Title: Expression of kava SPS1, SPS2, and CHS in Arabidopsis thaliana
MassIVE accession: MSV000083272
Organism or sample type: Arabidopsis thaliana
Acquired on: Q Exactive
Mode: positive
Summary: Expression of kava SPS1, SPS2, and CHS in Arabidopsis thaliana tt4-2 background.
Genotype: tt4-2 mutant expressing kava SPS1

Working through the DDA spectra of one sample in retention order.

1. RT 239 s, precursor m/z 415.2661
strong (>30%): 86.0965 [C5H12N+] 172.1079 [C7H14N3O2+] 285.1928 [C13H25N4O3+] 415.2661 [C18H35N6O5+ (precursor)]
medium (5-30%): 70.0653 [C4H8N+] 129.1021 [C6H13N2O+] 130.0864 [C6H12NO2+] 156.1129 [C7H14N3O+] 188.0708 [C11H10NO2+] 228.1355
weak (<5%): 110.0717 147.1133 210.1245 227.1394 [C11H19N2O3+]
Likely formula C18H34N6O5 ([M+H]+, ion C18H35N6O5+). Class: Polypeptides.

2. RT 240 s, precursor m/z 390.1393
strong (>30%): 193.0496 [C10H9O4+]
medium (5-30%): 161.0233 [C9H5O3+] 211.0601 [C10H11O5+]
Likely formula C16H20O10 ([M+NH4]+, ion C16H24NO10+).

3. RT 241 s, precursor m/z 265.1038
strong (>30%): 88.0757 [C4H10NO+] 114.0373 [C5H8NS+] 178.0356 [C6H12NOS2+ (C4H9NO lost)]
medium (5-30%): 130.0321 [C5H8NOS+] 201.1055 [C9H17N2OS+ (CH4OS lost)]
Likely formula C10H20N2O2S2 ([M+H]+, ion C10H21N2O2S2+). Class: Oxazinanes.
Candidates for C10H20N2O2S2 [M+H]+, with the chance of each: N-(4-methylsulfinylbutyl)morpholine-4-carbothioamide, CS(=O)CCCCNC(=S)N1CCOCC1 (0.19); not listed (0.81)

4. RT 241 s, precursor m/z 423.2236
strong (>30%): 72.0808 [C4H10N+]
medium (5-30%): 120.0808 [C8H10N+] 143.1179 [C7H15N2O+] 146.0270 159.1129 [C7H15N2O2+] 171.1129 [C8H15N2O2+] 182.0812 [C9H12NO3+] 187.1077 [C8H15N2O3+] 189.1234 [C8H17N2O3+] 207.1129 [C11H15N2O2+] 217.0971 [C12H13N2O2+] 218.0817 [C12H12NO3+] 235.1077 [C12H15N2O3+] 253.1180 [C12H17N2O4+]
Likely formula C20H30N4O6 ([M+H]+, ion C20H31N4O6+). Class: Polypeptides.

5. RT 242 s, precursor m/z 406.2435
strong (>30%): 85.0284 [C4H5O2+] 123.1168 [C9H15+] 124.1202 175.1481 [C13H19+] 191.1437 [C13H19O+]
medium (5-30%): 86.0319 109.1013 [C8H13+] 119.0855 [C9H11+] 133.1011 [C10H13+] 147.1169 [C11H15+] 173.1326 [C13H17+] 207.1380 [C13H19O2+] 208.1416 209.1446
Likely formula C19H32O8 ([M+NH4]+, ion C19H36NO8+).

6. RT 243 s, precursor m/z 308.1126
strong (>30%): 130.0652 [C9H8N+] 244.0968 [C14H14NO3+ (CH2O2 + H2O lost)]
medium (5-30%): 118.0651 [C8H8N+] 158.0601 [C10H8NO+] 172.0756 [C11H10NO+] 262.1075 [C14H16NO4+ (CH2O2 lost)] 308.1092
weak (<5%): 160.0758 184.0759 [C12H10NO+] 198.0912 [C13H12NO+] 214.0854 226.0860 [C14H12NO2+ (CH6O4 lost)]
Composition C15H18NO6+; not identified further.

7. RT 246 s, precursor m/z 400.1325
strong (>30%): 152.0706 [C8H10NO2+] 271.0746
medium (5-30%): 150.0551 [C8H8NO2+] 176.0943 219.0766 [C11H11N2O3+] 227.0847 237.0867 [C11H13N2O4+]
weak (<5%): 130.0651 [C9H8N+]
C20H22N3O4S+ fits the precursor and fragments; [M+H]+ of C20H21N3O4S. Structure not assigned.

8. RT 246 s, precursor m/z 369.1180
strong (>30%): 97.0285 [C5H5O2+] 127.0390 [C6H7O3+] 207.0652 [C11H11O4+]
medium (5-30%): 69.0335 [C4H5O+] 81.0335 [C5H5O+] 85.0284 [C4H5O2+] 99.0441 [C5H7O2+] 109.0284 [C6H5O2+] 175.0390 [C10H7O3+]
weak (<5%): 71.0493 [C4H7O+] 145.0497 147.0437
Composition C17H21O9+; not identified further. Class: Cinnamic acids and derivatives.

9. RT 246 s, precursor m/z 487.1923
strong (>30%): 130.0652 [C9H8N+] 244.0968 [C14H14NO3+] 262.1073 [C14H16NO4+] 308.1128 [C15H18NO6+]
medium (5-30%): 85.0285 [C4H5O2+] 172.0753 [C11H10NO+]
weak (<5%): 118.0650 127.0390 145.0493 184.0756 226.0860 [C14H12NO2+]
Composition C21H31N2O11+; not identified further.

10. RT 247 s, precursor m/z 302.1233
strong (>30%): 85.0285 [C4H5O2+] 123.0441 [C7H7O2+] 127.0391 [C6H7O3+] 145.0496 [C6H9O4+]
medium (5-30%): 61.0287 [C2H5O2+] 69.0336 [C4H5O+] 91.0391 [C3H7O3+] 97.0285 [C5H5O2+]
weak (<5%): 73.0284 [C3H5O2+] 99.0442 [C5H7O2+] 109.0286 [C6H5O2+] 163.0604
Composition C13H20NO7+; not identified further. Class: Organooxygen compounds.

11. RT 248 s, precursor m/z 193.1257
strong (>30%): 69.0700 [C5H9+]
medium (5-30%): 55.0544 [C4H7+] 59.0493 [C3H7O+] 111.1169 [C8H15+ (CH6O2S lost)] 175.1151 [C9H19OS+ (H2O lost)] 193.1255 [C9H21O2S+ (precursor)]
weak (<5%): 65.0057
Likely formula C9H20O2S ([M+H]+, ion C9H21O2S+).
Candidates for C9H20O2S [M+H]+, with the chance of each: C[S+]([O-])CCCCCCCCO (in silico) (0.09); CCCCCC(O)CC[S+](C)[O-] (in silico) (0.04); not listed (0.87)

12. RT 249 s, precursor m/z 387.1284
strong (>30%): 207.0652 [C11H11O4+]
medium (5-30%): 95.0856 [C7H11+] 123.0805 [C8H11O+] 149.0962 [C10H13O+] 175.0391 [C10H7O3+] 207.1381 [C13H19O2+]
weak (<5%): 113.0597 [C6H9O2+] 119.0493 135.1169 [C10H15+] 147.0441 [C9H7O2+] 161.1326 189.1276 [C13H17O+] 225.0753 [C11H13O5+]
Likely formula C17H22O10 ([M+H]+, ion C17H23O10+). Class: Cinnamic acids and derivatives.
Candidates for C17H22O10 [M+H]+, with the chance of each: COc1cc(C=CC(=O)OCC2OC(O)C(O)C(O)C2O)cc(OC)c1O (0.05); Sinapoylhexoside, COc1cc(C=CC(=O)OC2OC(CO)C(O)C(O)C2O)cc(OC)c1O (0.05); COc1cc(C=CC(=O)OCC(O)C(O)C(O)C(O)C=O)cc(OC)c1O (0.04); not listed (0.86)

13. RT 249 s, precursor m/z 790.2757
strong (>30%): 207.0652 [C11H11O4+] 225.0757 [C11H13O5+]
medium (5-30%): 207.1380 [C13H19O2+]
weak (<5%): 175.0391 [C10H7O3+]
Likely formula C34H44O20 ([M+NH4]+, ion C34H48NO20+).

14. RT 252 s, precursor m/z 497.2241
strong (>30%): 223.1076 [C11H15N2O3+]
medium (5-30%): 132.1020 [C6H14NO2+] 136.0757 [C8H10NO+] 178.0863 [C10H12NO2+] 201.1234 [C9H17N2O3+] 247.1288 [C10H19N2O5+] 251.1025 [C12H15N2O4+] 279.0974 [C13H15N2O5+]
weak (<5%): 60.0446 [C2H6NO+] 86.0965 87.0553 [C3H7N2O+] 187.1074 212.0917 [C10H14NO4+] 229.1182 [C10H17N2O4+]
Likely formula C22H32N4O9 ([M+H]+, ion C22H33N4O9+). Class: Polypeptides.

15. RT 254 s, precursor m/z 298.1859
strong (>30%): 63.0443 [C2H7O2+] 119.1068 [C6H15O2+]
medium (5-30%): 57.0702 [C4H9+] 85.0284 [C4H5O2+] 127.0390 [C6H7O3+] 145.0496 [C6H9O4+]
weak (<5%): 97.0285 [C5H5O2+] 216.1234 [C10H18NO4+ (C2H10O3 lost)]
Likely formula C12H24O7 ([M+NH4]+, ion C12H28NO7+).
Candidates for C12H24O7 [M+NH4]+, with the chance of each: 2-(2-butoxyethoxy)-6-(hydroxymethyl)oxane-3,4,5-triol, CCCCOCCOC1OC(CO)C(O)C(O)C1O (in silico) (0.20); not listed (0.80)

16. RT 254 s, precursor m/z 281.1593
strong (>30%): 57.0702 [C4H9+] 63.0442 [C2H7O2+] 85.0285 [C4H5O2+] 119.1067 [C6H15O2+]
medium (5-30%): 97.0287 [C5H5O2+] 127.0395 [C6H7O3+]
weak (<5%): 101.0964 [C6H13O+]
Likely formula C12H24O7 ([M+H]+, ion C12H25O7+). Class: Organooxygen compounds.
Candidates for C12H24O7 [M+H]+, with the chance of each: 2-(2-butoxyethoxy)-6-(hydroxymethyl)oxane-3,4,5-triol, CCCCOCCOC1OC(CO)C(O)C(O)C1O (in silico) (0.22); not listed (0.78)

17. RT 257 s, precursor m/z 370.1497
strong (>30%): 102.0550 [C4H8NO2+] 130.0499 [C5H8NO3+] 137.0598 [C8H9O2+] 148.0605 [C5H10NO4+] 163.0753 [C10H11O2+] 205.0861 [C12H13O3+]
medium (5-30%): 84.0445 [C4H6NO+] 131.0489 [C9H7O+] 177.0908 [C11H13O2+]
weak (<5%): 145.0649 [C10H9O+] 216.0866 [C9H14NO5+]
Composition C17H24NO8+; not identified further. Class: Carboxylic acids and derivatives.

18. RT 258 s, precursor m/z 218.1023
strong (>30%): 104.0342 [C3H6NO3+] 172.0967 [C8H14NO3+ (CH2O2 lost)]
medium (5-30%): 69.0699 [C5H9+] 86.0964 [C5H12N+] 116.0342 [C4H6NO3+] 154.0862 [C8H12NO2+ (CH2O2 + H2O lost)]
weak (<5%): 112.0757
Likely formula C9H15NO5 ([M+H]+, ion C9H16NO5+). Class: Carboxylic acids and derivatives.
Candidates for C9H15NO5 [M+H]+, with the chance of each: 2-[(2-carboxyacetyl)amino]-3-methylpentanoic acid, CCC(C)C(NC(=O)CC(=O)O)C(=O)O (in silico) (0.19); not listed (0.81)

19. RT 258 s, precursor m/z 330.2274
strong (>30%): 116.1071 [C6H14NO+]
medium (5-30%): 76.0757 [C3H10NO+] 123.1169 [C9H15+] 330.2273 [C17H32NO5+ (precursor)]
weak (<5%): 81.0699 [C6H9+] 115.0389 142.1228
Likely formula C17H31NO5 ([M+H]+, ion C17H32NO5+). Class: Fatty Acyls.
Candidates for C17H31NO5 [M+H]+, with the chance of each: COCCN1C(C)(C)CC(OC(=O)CCCC(=O)O)CC1(C)C (in silico) (0.09); COCCN1C(C)(C)CC(OC(=O)CCC(=O)OC)CC1(C)C (in silico) (0.06); not listed (0.85)

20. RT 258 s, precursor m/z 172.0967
strong (>30%): 69.0700 [C5H9+] 86.0964 [C5H12N+ (C3H2O3 lost)] 104.0342 [C3H6NO3+ (C5H8 lost)] 172.0968 [C8H14NO3+ (precursor)]
medium (5-30%): 112.0756 [C6H10NO+ (C2H4O2 lost)] 116.0343 [C4H6NO3+ (C4H8 lost)] 130.9664 148.9771 154.0863 [C8H12NO2+ (H2O lost)]
weak (<5%): 89.9397
Composition C8H14NO3+; not identified further. Possibly formed in the source.

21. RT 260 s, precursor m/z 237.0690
strong (>30%): 160.0757 [C10H10NO+ (CH3NOS lost)]
medium (5-30%): 147.0679 [C9H9NO+•] 186.0788 204.0479
weak (<5%): 203.0399
Likely formula C11H12N2O2S ([M+H]+, ion C11H13N2O2S+). Class: Indoles and derivatives.

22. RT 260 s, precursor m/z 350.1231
strong (>30%): 148.0604 [C5H10NO4+] 161.0596 [C10H9O2+] 175.0753 [C11H11O2+]
medium (5-30%): 84.0444 [C4H6NO+] 102.0549 [C4H8NO2+] 130.0499 [C5H8NO3+] 203.0701 [C12H11O3+]
Likely formula C17H19NO7 ([M+H]+, ion C17H20NO7+). Class: Carboxylic acids and derivatives.

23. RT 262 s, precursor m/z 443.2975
strong (>30%): 86.0965 [C5H12N+] 175.1190 [C6H15N4O2+] 271.1765 [C12H23N4O3+] 443.2977 [C20H39N6O5+ (precursor)]
medium (5-30%): 70.0652 [C4H8N+] 112.0869 [C5H10N3+] 116.0706 [C5H10NO2+] 128.1070 [C7H14NO+] 156.1131 [C7H14N3O+] 158.0925 [C6H12N3O2+]
weak (<5%): 115.0865 [C5H11N2O+] 156.1017 [C8H14NO2+] 269.1865 [C14H25N2O3+] 288.2032 [C12H26N5O3+]
Likely formula C20H38N6O5 ([M+H]+, ion C20H39N6O5+).
Candidates for C20H38N6O5 [M+H]+, with the chance of each: Leupeptin acid, CC(=O)NC(CC(C)C)C(=O)NC(CC(C)C)C(=O)NC(CCCN=C(N)N)C(=O)O (0.30); not listed (0.70)

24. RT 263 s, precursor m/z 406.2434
strong (>30%): 133.1012 [C10H13+] 147.1168 [C11H15+] 151.1114 [C10H15O+] 167.1432 [C11H19O+] 173.1327 [C13H17+] 175.1483 [C13H19+] 191.1431 [C13H19O+] 209.1540 [C13H21O2+]
medium (5-30%): 107.0856 [C8H11+] 109.0649 [C7H9O+] 109.1012 [C8H13+] 121.1012 [C9H13+] 149.1325 [C11H17+] 153.0909
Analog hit: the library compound | CC(O)C=CC1C(C)C(OC2OC(CO)C(O)C(O)C2O)C(O)CC1(C)C | [M+NH4]+ | delta -2.0157 | -H2. So [M+NH4]+ of C19H32O8. The scaffold is a hypothesis.

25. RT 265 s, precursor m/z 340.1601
strong (>30%): 85.0284 [C4H5O2+] 97.0285 [C5H5O2+] 105.0183 [C3H5O4+] 127.0390 [C6H7O3+] 145.0496 [C6H9O4+]
medium (5-30%): 69.0336 [C4H5O+] 81.0335 [C5H5O+] 87.0077 [C3H3O3+] 99.0441 [C5H7O2+] 109.0285 [C6H5O2+] 159.0288 [C6H7O5+] 189.0393 231.0499
weak (<5%): 147.0288 [C5H7O5+]
Likely formula C13H22O9 ([M+NH4]+, ion C13H26NO9+).
Candidates for C13H22O9 [M+NH4]+, with the chance of each: CCCCOC1OC(COC(=O)CC(=O)O)C(O)C(O)C1O (in silico) (0.11); CC(C)COC1OC(COC(=O)CC(=O)O)C(O)C(O)C1O (in silico) (0.03); not listed (0.86)

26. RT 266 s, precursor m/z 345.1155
strong (>30%): 301.1260 [C12H22NaO7+ (CO2 lost)] 345.1155 [C13H22NaO9+ (precursor)]
medium (5-30%): 69.0333 [C4H5O+] 81.0335 [C5H5O+] 85.0283 [C4H5O2+] 99.0439 [C5H7O2+] 109.0285 [C6H5O2+] 127.0391 [C6H7O3+] 259.1161 [C10H20NaO6+ (C3H2O3 lost)] 271.0432 [C9H12NaO8+ (C4H10O lost)]
weak (<5%): 71.0490 [C4H7O+] 125.0968 [C8H13O+] 137.0598 [C8H9O2+] 227.0520 [C8H12NaO6+]
Likely formula C13H22O9 ([M+Na]+, ion C13H22NaO9+). This ion alone may not settle the call.

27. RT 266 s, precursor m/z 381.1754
strong (>30%): 85.0284 [C4H5O2+] 97.1012 [C7H13+] 105.0183 [C3H5O4+] 115.1118 [C7H15O+] 127.0390 [C6H7O3+]
medium (5-30%): 55.0545 [C4H7+] 69.0336 [C4H5O+] 87.0076 [C3H3O3+] 97.0285 [C5H5O2+] 109.0284 [C6H5O2+] 145.0495 [C6H9O4+] 159.0289 [C6H7O5+]
weak (<5%): 81.0335 [C5H5O+] 99.0440 [C5H7O2+]
Likely formula C16H28O10 ([M+H]+, ion C16H29O10+). Class: Fatty Acyls.

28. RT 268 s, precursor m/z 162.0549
strong (>30%): 118.0651 [C8H8N+ (CO2 lost)] 162.0549 [C9H8NO2+ (precursor)]
medium (5-30%): 144.0444 [C9H6NO+ (H2O lost)]
[M+H]+ of Indole-3-carboxylic acid (C9H7NO2); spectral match. O=C(O)c1c[nH]c2ccccc12 Regioisomers cannot be ruled out by MS2. Class: Indoles and derivatives.

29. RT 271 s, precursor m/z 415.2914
strong (>30%): 86.0964 [C5H12N+] 185.1648 [C10H21N2O+] 203.1389 [C9H19N2O3+] 213.1596 [C11H21N2O2+]
medium (5-30%): 72.0808 [C4H10N+]
Likely formula C20H38N4O5 ([M+H]+, ion C20H39N4O5+). Class: Polypeptides.

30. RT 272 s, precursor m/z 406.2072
strong (>30%): 167.0702 [C9H11O3+] 209.1172 [C12H17O3+]
medium (5-30%): 177.0910 [C11H13O2+] 227.1276 [C12H19O4+]
weak (<5%): 85.0284 155.0702
Likely formula C18H28O9 ([M+NH4]+, ion C18H32NO9+).

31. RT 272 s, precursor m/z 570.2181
strong (>30%): 201.0545 [C12H9O3+] 325.1068
medium (5-30%): 137.0597 [C8H9O2+] 149.0597 [C9H9O2+] 161.0596 [C10H9O2+] 162.0673 [C10H10O2+•] 175.0389 [C10H7O3+] 177.0546 [C10H9O3+] 179.0700 [C10H11O3+] 193.0494 [C10H9O4+] 219.0650 [C12H11O4+] 293.0796 307.0964 [C19H15O4+] 323.0911
Likely formula C26H32O13 ([M+NH4]+, ion C26H36NO13+).
Candidates for C26H32O13 [M+NH4]+, with the chance of each: COc1cc(C=CC(=O)O)ccc1OC(CO)C(O)c1ccc(OC2OC(CO)C(O)C(O)C2O)c(OC)c1 (0.08); COc1cc(C(OC2OC(CO)C(O)C(O)C2O)C(CO)Oc2ccc(C=CC(=O)O)cc2OC)ccc1O (in silico) (0.05); not listed (0.87)

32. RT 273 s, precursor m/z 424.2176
strong (>30%): 227.1277 [C12H19O4+]
medium (5-30%): 107.0856 [C8H11+] 125.0961 [C8H13O+] 135.0805 [C9H11O+] 153.0910 [C9H13O2+]
weak (<5%): 57.0337 79.0542 [C6H7+]
Likely formula C18H30O10 ([M+NH4]+, ion C18H34NO10+).

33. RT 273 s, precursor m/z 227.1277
strong (>30%): 57.0337 [C3H5O+] 79.0543 [C6H7+] 125.0961 [C8H13O+] 167.0703 [C9H11O3+ (C3H8O lost)]
medium (5-30%): 81.0700 [C6H9+] 93.0699 [C7H9+] 100.1118 107.0491 [C7H7O+] 107.0855 [C8H11+] 135.0800 [C9H11O+ (C3H8O3 lost)] 149.0966 [C10H13O+ (C2H6O3 lost)] 153.0910 [C9H13O2+ (C3H6O2 lost)] 177.0906 [C11H13O2+ (CH6O2 lost)] 227.1268 [C12H19O4+ (precursor)]
Composition C12H19O4+; not identified further. Possibly formed in the source.
